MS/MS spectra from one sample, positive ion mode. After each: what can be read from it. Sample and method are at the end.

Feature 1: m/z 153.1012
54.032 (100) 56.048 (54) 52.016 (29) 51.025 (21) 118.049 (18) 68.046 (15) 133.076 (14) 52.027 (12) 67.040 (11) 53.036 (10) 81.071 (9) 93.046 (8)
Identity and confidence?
C8H13N2O+; most likely C8H12N2O as [M+H]+. No structure assigned. Observed at 0.4 min.

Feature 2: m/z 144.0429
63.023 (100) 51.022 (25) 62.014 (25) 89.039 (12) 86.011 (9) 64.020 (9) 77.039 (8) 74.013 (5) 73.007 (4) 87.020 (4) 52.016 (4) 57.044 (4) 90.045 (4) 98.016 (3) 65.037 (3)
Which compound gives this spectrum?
The ion is C9H6NO+. Observed at 1.6 min.

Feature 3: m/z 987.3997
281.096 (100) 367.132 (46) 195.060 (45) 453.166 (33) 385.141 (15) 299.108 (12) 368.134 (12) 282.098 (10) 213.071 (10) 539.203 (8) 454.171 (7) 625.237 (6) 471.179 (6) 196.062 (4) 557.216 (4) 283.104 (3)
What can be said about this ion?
Peaks explained: 625.237 C26H41O17+, 195.060 C8H12NaO4+. C44H68NaO23+; most likely C44H68O23 as [M+Na]+. No structure assigned. Likely class: Carboxylic acids and derivatives. Observed at 2.2 min.
Chance of each structure for C44H68O23 [M+Na]+: 22% CC(O)CC(=O)OC(C)CC(=O)OC(C)CC(=O)OC(C)CC(=O)OC(C)CC(=O)OC(C)CC(=O)OC(C)CC(=O)OC(C)CC(=O)OC(C)CC(=O)OC(C)CC(=O)OC(C)CC(=O)O (in silico); 78% other

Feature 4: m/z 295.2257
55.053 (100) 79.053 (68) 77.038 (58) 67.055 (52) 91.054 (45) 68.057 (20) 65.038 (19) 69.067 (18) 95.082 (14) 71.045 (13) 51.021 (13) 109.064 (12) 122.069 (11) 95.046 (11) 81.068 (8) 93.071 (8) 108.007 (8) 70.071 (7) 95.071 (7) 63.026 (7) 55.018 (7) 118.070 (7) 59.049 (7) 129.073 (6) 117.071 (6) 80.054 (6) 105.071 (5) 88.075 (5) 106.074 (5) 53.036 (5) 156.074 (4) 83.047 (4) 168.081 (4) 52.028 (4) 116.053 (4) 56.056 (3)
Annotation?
C18H31O3+; most likely C18H30O3 as [M+H]+. No structure assigned. Observed at 2.6 min.

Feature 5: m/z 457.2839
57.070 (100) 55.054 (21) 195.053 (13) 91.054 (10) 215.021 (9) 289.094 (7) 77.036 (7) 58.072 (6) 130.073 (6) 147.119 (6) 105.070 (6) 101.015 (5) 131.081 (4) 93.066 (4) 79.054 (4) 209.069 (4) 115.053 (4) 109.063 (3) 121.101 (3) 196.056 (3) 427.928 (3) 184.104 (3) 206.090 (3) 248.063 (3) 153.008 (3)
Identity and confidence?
C28H42O3P+; most likely C28H41O3P as [M+H]+. No structure assigned. Likely class: Benzene and substituted derivatives. Observed at 3.0 min.

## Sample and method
Organism or sample type: Antarctic bacteria
Instrument: Agilent QTOF
Preparation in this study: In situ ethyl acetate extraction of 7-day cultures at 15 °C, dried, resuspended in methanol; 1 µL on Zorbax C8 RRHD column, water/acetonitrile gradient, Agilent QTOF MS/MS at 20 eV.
Medium: M1
Dataset: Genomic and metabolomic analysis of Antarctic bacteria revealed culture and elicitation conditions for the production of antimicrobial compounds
